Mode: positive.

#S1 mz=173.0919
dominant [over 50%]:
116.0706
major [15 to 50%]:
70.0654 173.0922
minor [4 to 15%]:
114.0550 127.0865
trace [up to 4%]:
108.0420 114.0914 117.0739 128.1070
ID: [M+H]+ of C7H12N2O3: Glycyl-L-proline, NCC(=O)N1CCCC1C(=O)O, or an isomer much like it. Class: Carboxylic acids and derivatives. RT 20 s.
Peak assignments: 70.0654 C4H8N+; 114.0550 C5H8NO2+; 116.0706 C5H10NO2+; 127.0865 C6H11N2O+; 173.0922 C7H13N2O3+ precursor
Candidates for C7H12N2O3 [M+H]+, with the chance of each: Glycyl-L-proline, NCC(=O)N1CCCC1C(=O)O: 0.90; none of these: 0.10

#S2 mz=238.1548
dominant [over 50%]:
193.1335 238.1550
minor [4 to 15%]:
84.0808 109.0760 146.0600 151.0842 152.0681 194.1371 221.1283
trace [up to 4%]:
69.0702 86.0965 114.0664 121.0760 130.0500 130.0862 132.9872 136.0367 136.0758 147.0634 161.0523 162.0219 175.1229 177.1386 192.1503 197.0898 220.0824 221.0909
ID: Ion C12H20N3O2+, likely [M+H]+ of C12H19N3O2; structure open. Class: Carboxylic acids and derivatives. RT 22 s.
Peak assignments: 84.0808 C5H10N+; 109.0760 C6H9N2+; 146.0600 C9H8NO+; 193.1335 C11H17N2O+; 221.1283 C12H17N2O2+; 238.1550 C12H20N3O2+ precursor

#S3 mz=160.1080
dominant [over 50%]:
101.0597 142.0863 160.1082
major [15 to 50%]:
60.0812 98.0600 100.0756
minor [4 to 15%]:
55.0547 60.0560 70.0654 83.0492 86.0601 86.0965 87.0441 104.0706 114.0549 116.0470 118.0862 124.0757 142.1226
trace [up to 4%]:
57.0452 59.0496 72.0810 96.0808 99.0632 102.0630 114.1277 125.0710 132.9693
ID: Ion C6H14N3O2+, likely [M+H]+ of C6H13N3O2; structure open. RT 22 s.
Peak assignments: 55.0547 C4H7+; 60.0812 C3H10N+; 70.0654 C4H8N+; 83.0492 C5H7O+; 86.0601 C4H8NO+; 86.0965 C5H12N+; 87.0441 C4H7O2+; 98.0600 C5H8NO+; 100.0756 C5H10NO+; 101.0597 C5H9O2+; 104.0706 C4H10NO2+; 114.0549 C5H8NO2+; 118.0862 C5H12NO2+; 125.0710 C6H9N2O+; 160.1082 C6H14N3O2+ precursor
Candidates for C6H13N3O2 [M+H]+, with the chance of each: delta-guanidinovaleric acid, N=C(N)NCCCCC(=O)O: 0.14; none of these: 0.86

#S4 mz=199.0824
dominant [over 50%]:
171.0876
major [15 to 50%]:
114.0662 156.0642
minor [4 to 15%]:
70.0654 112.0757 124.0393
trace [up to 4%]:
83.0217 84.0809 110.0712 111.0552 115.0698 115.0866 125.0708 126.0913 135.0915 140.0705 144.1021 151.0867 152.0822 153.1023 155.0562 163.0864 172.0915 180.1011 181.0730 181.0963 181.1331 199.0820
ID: Ion C7H11N4O3+, likely [M+H]+ of C7H10N4O3; structure open. Class: Diazines. RT 23 s.
Peak assignments: 70.0654 C4H8N+; 112.0757 C6H10NO+; 114.0662 C4H8N3O+; 124.0393 C6H6NO2+; 156.0642 C5H8N4O2+•; 171.0876 C6H11N4O2+; 199.0820 C7H11N4O3+ precursor

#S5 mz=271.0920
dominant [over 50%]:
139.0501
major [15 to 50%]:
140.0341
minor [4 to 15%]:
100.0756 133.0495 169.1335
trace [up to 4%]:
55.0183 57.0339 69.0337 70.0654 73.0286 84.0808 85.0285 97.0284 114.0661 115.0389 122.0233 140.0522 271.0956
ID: Ion C11H15N2O6+, likely [M+H]+ of C11H14N2O6; structure open. RT 24 s.
Peak assignments: 100.0756 C5H10NO+; 133.0495 C5H9O4+; 139.0501 C6H7N2O2+; 140.0341 C6H6NO3+; 271.0956 C11H15N2O6+ precursor
Candidates for C11H14N2O6 [M+H]+, with the chance of each: 1 Beta-ribofuranosylpyridin-4-one 3-carboxamide, NC(=O)c1cn(C2OC(CO)C(O)C2O)ccc1=O: 0.14; NC(=O)c1cccn(C2OC(CO)C(O)C2O)c1=O: 0.06; none of these: 0.80

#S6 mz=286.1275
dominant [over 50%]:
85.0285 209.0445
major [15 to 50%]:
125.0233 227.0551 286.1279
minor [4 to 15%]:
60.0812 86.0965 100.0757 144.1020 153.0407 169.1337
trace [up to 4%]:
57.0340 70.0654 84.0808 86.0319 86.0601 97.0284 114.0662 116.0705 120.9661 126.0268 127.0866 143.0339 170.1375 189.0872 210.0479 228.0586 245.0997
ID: The ion is C13H20NO6+. RT 25 s.
Peak assignments: 60.0812 C3H10N+; 85.0285 C4H5O2+; 86.0965 C5H12N+; 100.0757 C5H10NO+; 125.0233 C6H5O3+; 144.1020 C7H14NO2+; 209.0445 C10H9O5+; 227.0551 C10H11O6+; 286.1279 C13H20NO6+ precursor

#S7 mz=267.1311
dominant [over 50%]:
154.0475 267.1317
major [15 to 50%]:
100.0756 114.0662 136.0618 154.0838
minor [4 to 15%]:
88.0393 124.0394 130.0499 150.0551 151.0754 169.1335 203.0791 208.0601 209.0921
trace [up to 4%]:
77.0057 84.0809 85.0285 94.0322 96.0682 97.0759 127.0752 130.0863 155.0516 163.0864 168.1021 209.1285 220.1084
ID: Ion C11H20N2NaO4+, likely [M+Na]+ of C11H20N2O4; structure open. Class: Carboxylic acids and derivatives. RT 26 s.
Peak assignments: 84.0809 C5H10N+; 85.0285 C4H5O2+; 88.0393 C3H6NO2+; 100.0756 C5H10NO+; 124.0394 C6H6NO2+; 127.0752 C7H11O2+; 130.0499 C5H8NO3+; 150.0551 C8H8NO2+; 151.0754 C9H11O2+; 154.0475 C5H9NNaO3+; 154.0838 C6H13NNaO2+; 163.0864 C9H11N2O+; 168.1021 C9H14NO2+; 169.1335 C9H17N2O+; 267.1317 C11H20N2NaO4+ precursor

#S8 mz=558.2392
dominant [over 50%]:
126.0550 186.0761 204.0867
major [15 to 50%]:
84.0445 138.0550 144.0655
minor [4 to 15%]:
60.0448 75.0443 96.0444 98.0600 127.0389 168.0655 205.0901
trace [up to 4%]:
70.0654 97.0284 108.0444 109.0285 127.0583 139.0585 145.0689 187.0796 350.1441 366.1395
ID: The ion is C22H40NO15+. Class: Organooxygen compounds. RT 26 s.
Peak assignments: 60.0448 C2H6NO+; 75.0443 C3H7O2+; 84.0445 C4H6NO+; 96.0444 C5H6NO+; 98.0600 C5H8NO+; 126.0550 C6H8NO2+; 127.0389 C6H7O3+; 138.0550 C7H8NO2+; 144.0655 C6H10NO3+; 168.0655 C8H10NO3+; 186.0761 C8H12NO4+; 204.0867 C8H14NO5+

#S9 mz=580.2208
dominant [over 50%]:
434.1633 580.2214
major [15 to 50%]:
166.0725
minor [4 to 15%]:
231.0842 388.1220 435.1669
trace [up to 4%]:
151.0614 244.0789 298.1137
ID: Ion C22H39NNaO15+, likely [M+Na]+ of C22H39NO15; structure open. Class: Organooxygen compounds. Another ion of the same compound would help confirm this. RT 26 s.
Peak assignments: 231.0842 C8H16NaO6+; 388.1220 C14H23NNaO10+; 434.1633 C16H29NNaO11+; 580.2214 C22H39NNaO15+ precursor

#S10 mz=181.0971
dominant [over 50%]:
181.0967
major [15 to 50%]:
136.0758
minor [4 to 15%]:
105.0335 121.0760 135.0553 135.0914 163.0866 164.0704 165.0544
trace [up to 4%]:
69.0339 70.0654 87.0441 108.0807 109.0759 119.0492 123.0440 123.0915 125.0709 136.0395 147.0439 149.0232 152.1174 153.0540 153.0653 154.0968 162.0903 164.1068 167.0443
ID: The ion is C9H13N2O2+. RT 28 s.
Peak assignments: 69.0339 C4H5O+; 70.0654 C4H8N+; 87.0441 C4H7O2+; 105.0335 C7H5O+; 108.0807 C7H10N+; 109.0759 C6H9N2+; 119.0492 C8H7O+; 121.0760 C7H9N2+; 123.0440 C7H7O2+; 123.0915 C7H11N2+; 125.0709 C6H9N2O+; 135.0553 C7H7N2O+; 135.0914 C8H11N2+; 136.0395 C7H6NO2+; 136.0758 C8H10NO+; 153.0653 C7H9N2O2+; 163.0866 C9H11N2O+; 164.0704 C9H10NO2+; 181.0967 C9H13N2O2+ precursor

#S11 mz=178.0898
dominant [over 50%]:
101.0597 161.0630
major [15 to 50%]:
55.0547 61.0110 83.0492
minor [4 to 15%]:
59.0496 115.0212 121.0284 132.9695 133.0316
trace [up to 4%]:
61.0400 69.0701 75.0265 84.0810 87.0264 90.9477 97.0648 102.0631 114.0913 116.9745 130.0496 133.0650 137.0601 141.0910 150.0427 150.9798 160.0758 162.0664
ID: The ion is C7H16NO2S+. RT 40 s.
Peak assignments: 55.0547 C4H7+; 59.0496 C3H7O+; 61.0110 C2H5S+; 83.0492 C5H7O+; 101.0597 C5H9O2+; 115.0212 C5H7OS+; 133.0316 C5H9O2S+; 161.0630 C7H13O2S+

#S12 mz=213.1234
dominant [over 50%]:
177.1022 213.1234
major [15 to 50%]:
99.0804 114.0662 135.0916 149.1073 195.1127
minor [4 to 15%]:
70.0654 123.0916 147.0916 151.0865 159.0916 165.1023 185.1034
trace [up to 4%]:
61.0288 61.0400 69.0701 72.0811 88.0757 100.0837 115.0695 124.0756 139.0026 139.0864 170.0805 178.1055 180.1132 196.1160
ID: Ion C10H17N2O3+, likely [M+H]+ of C10H16N2O3; structure open. Class: Diazines. RT 40 s.
Peak assignments: 61.0288 C2H5O2+; 70.0654 C4H8N+; 72.0811 C4H10N+; 99.0804 C6H11O+; 123.0916 C7H11N2+; 135.0916 C8H11N2+; 139.0864 C7H11N2O+; 147.0916 C9H11N2+; 149.1073 C9H13N2+; 151.0865 C8H11N2O+; 159.0916 C10H11N2+; 165.1023 C9H13N2O+; 177.1022 C10H13N2O+; 195.1127 C10H15N2O2+; 213.1234 C10H17N2O3+ precursor

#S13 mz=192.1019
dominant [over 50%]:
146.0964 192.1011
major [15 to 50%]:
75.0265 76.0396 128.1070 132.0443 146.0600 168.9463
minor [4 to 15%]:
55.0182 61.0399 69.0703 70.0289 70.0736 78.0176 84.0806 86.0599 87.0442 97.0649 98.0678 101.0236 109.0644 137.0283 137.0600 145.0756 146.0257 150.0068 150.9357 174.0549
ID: The ion is C11H14NO2+. RT 41 s.
Peak assignments: 55.0182 C3H3O+; 69.0703 C5H9+; 70.0289 C3H4NO+; 76.0396 C2H6NO2+; 84.0806 C5H10N+; 86.0599 C4H8NO+; 87.0442 C4H7O2+; 97.0649 C6H9O+; 109.0644 C7H9O+; 132.0443 C8H6NO+; 137.0600 C8H9O2+; 146.0600 C9H8NO+; 146.0964 C10H12N+; 192.1011 C11H14NO2+ precursor

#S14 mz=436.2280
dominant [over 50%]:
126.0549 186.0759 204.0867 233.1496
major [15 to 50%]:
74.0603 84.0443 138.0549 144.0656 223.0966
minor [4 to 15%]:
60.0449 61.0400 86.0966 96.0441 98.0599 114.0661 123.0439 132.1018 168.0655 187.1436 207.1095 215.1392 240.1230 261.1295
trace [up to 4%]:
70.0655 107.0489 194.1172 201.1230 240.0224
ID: Ion C18H34N3O9+, likely [M+H]+ of C18H33N3O9; structure open. Class: Organooxygen compounds. RT 42 s.
Peak assignments: 60.0449 C2H6NO+; 74.0603 C3H8NO+; 84.0443 C4H6NO+; 86.0966 C5H12N+; 96.0441 C5H6NO+; 98.0599 C5H8NO+; 114.0661 C4H8N3O+; 123.0439 C7H7O2+; 126.0549 C6H8NO2+; 132.1018 C6H14NO2+; 138.0549 C7H8NO2+; 144.0656 C6H10NO3+; 168.0655 C8H10NO3+; 186.0759 C8H12NO4+; 187.1436 C9H19N2O2+; 204.0867 C8H14NO5+; 215.1392 C10H19N2O3+; 223.0966 C12H15O4+; 233.1496 C10H21N2O4+; 240.1230 C12H18NO4+
Candidates for C18H33N3O9 [M+H]+, with the chance of each: CC(=O)NC1C(OC(C)C(N)C(=O)NC(CC(C)C)C(=O)O)OC(CO)C(O)C1O (in silico): 0.10; CCC(C)C(NC(=O)C(N)C(C)OC1OC(CO)C(O)C(O)C1NC(C)=O)C(=O)O (in silico): 0.06; none of these: 0.84

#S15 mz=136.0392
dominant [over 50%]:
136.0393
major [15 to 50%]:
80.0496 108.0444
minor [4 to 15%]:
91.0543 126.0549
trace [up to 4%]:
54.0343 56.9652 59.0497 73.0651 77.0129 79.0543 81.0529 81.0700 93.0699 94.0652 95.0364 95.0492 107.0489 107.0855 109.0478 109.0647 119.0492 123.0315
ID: The ion is C7H6NO2+. Class: Benzene and substituted derivatives. RT 42 s.
Peak assignments: 80.0496 C5H6N+; 108.0444 C6H6NO+; 136.0393 C7H6NO2+ precursor

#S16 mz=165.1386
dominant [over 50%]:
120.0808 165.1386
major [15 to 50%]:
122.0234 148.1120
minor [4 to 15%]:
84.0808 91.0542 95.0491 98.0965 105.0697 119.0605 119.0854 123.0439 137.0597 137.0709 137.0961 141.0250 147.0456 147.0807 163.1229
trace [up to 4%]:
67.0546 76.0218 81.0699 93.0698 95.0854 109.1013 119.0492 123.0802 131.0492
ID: The ion is C10H17N2+. RT 42 s.
Peak assignments: 84.0808 C5H10N+; 91.0542 C7H7+; 98.0965 C6H12N+; 105.0697 C8H9+; 119.0854 C9H11+; 120.0808 C8H10N+; 148.1120 C10H14N+; 165.1386 C10H17N2+ precursor

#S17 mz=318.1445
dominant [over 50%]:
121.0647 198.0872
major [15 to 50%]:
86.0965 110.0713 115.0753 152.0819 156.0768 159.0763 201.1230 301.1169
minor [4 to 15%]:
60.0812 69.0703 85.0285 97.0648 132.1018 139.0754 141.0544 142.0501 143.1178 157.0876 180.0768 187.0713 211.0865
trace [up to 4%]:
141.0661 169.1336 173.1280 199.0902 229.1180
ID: Ion C16H20N3O4+, likely [M+H]+ of C16H19N3O4; structure open. Class: Carboxylic acids and derivatives. RT 43 s.
Peak assignments: 60.0812 C3H10N+; 69.0703 C5H9+; 85.0285 C4H5O2+; 86.0965 C5H12N+; 97.0648 C6H9O+; 110.0713 C5H8N3+; 115.0753 C6H11O2+; 121.0647 C8H9O+; 132.1018 C6H14NO2+; 139.0754 C8H11O2+; 141.0544 C7H9O3+; 142.0501 C6H8NO3+; 143.1178 C7H15N2O+; 152.0819 C7H10N3O+; 156.0768 C6H10N3O2+; 159.0763 C6H11N2O3+; 180.0768 C8H10N3O2+; 187.0713 C7H11N2O4+; 198.0872 C8H12N3O3+; 211.0865 C13H11N2O+

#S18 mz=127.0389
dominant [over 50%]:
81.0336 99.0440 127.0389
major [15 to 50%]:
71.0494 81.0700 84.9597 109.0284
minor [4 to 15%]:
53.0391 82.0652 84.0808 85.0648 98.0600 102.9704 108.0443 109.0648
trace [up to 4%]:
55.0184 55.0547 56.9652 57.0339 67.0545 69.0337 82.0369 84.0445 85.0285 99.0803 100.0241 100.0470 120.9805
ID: The ion is C6H7O3+. RT 47 s.
Peak assignments: 53.0391 C4H5+; 71.0494 C4H7O+; 81.0336 C5H5O+; 99.0440 C5H7O2+; 109.0284 C6H5O2+; 127.0389 C6H7O3+ precursor

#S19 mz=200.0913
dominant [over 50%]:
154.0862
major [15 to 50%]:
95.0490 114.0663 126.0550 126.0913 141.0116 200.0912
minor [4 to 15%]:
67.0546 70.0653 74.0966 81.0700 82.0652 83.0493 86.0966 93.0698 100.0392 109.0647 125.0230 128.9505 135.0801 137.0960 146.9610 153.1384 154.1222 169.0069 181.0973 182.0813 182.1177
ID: The ion is C9H14NO4+. RT 48 s.
Peak assignments: 67.0546 C5H7+; 70.0653 C4H8N+; 81.0700 C6H9+; 82.0652 C5H8N+; 83.0493 C5H7O+; 86.0966 C5H12N+; 93.0698 C7H9+; 95.0490 C6H7O+; 100.0392 C4H6NO2+; 109.0647 C7H9O+; 125.0230 C6H5O3+; 126.0550 C6H8NO2+; 126.0913 C7H12NO+; 154.0862 C8H12NO2+; 182.0813 C9H12NO3+; 200.0912 C9H14NO4+ precursor
Candidates for C9H13NO4 [M+H]+, with the chance of each: Anticapsin, NC(CC1CCC(=O)C2OC12)C(=O)O: 0.25; none of these: 0.75

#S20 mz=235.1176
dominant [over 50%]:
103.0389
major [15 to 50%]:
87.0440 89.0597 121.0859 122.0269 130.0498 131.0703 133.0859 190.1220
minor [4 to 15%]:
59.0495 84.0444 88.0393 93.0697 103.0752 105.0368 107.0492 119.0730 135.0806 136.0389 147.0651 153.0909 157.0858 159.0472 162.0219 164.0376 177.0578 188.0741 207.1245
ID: The ion is C10H19O6+. RT 51 s.
Peak assignments: 59.0495 C3H7O+; 87.0440 C4H7O2+; 89.0597 C4H9O2+; 93.0697 C7H9+; 103.0389 C4H7O3+; 103.0752 C5H11O2+; 107.0492 C7H7O+; 121.0859 C5H13O3+; 131.0703 C6H11O3+; 133.0859 C6H13O3+; 135.0806 C9H11O+; 147.0651 C6H11O4+; 153.0909 C9H13O2+; 157.0858 C8H13O3+
Candidates, with the chance of each: O=C1COCCOCCOCCOCCO1 as [M+H]+ (in silico): 0.12; O=C(CO)OCCOCCOCCOCCO as [M+H-H2O]+: 0.05; none of these: 0.83

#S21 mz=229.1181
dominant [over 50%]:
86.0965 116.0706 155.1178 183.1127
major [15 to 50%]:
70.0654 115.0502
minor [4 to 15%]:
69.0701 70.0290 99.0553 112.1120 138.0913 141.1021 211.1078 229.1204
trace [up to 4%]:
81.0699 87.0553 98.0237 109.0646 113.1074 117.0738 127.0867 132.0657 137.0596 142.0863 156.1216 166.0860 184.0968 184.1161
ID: Ion C10H17N2O4+, likely [M+H]+ of C10H16N2O4; structure open. Class: Carboxylic acids and derivatives. RT 62 s.
Peak assignments: 69.0701 C5H9+; 70.0290 C3H4NO+; 70.0654 C4H8N+; 86.0965 C5H12N+; 99.0553 C4H7N2O+; 112.1120 C7H14N+; 115.0502 C4H7N2O2+; 116.0706 C5H10NO2+; 138.0913 C8H12NO+; 141.1021 C7H13N2O+; 155.1178 C8H15N2O+; 183.1127 C9H15N2O2+; 211.1078 C10H15N2O3+; 229.1204 C10H17N2O4+ precursor

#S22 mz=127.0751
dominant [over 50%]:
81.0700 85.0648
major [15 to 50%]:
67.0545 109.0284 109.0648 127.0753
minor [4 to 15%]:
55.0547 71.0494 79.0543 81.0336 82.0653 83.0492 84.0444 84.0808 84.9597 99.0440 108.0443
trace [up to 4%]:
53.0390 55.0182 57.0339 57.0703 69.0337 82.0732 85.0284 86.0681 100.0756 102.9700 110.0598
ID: The ion is C7H11O2+. RT 62 s.
Peak assignments: 55.0547 C4H7+; 67.0545 C5H7+; 71.0494 C4H7O+; 79.0543 C6H7+; 81.0336 C5H5O+; 81.0700 C6H9+; 83.0492 C5H7O+; 85.0648 C5H9O+; 99.0440 C5H7O2+; 109.0648 C7H9O+; 127.0753 C7H11O2+ precursor

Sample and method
Source: Homo sapiens
Acquired on: Q Exactive
Sample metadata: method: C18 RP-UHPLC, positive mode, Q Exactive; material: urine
Title: IIN - Seed Urine Data
MassIVE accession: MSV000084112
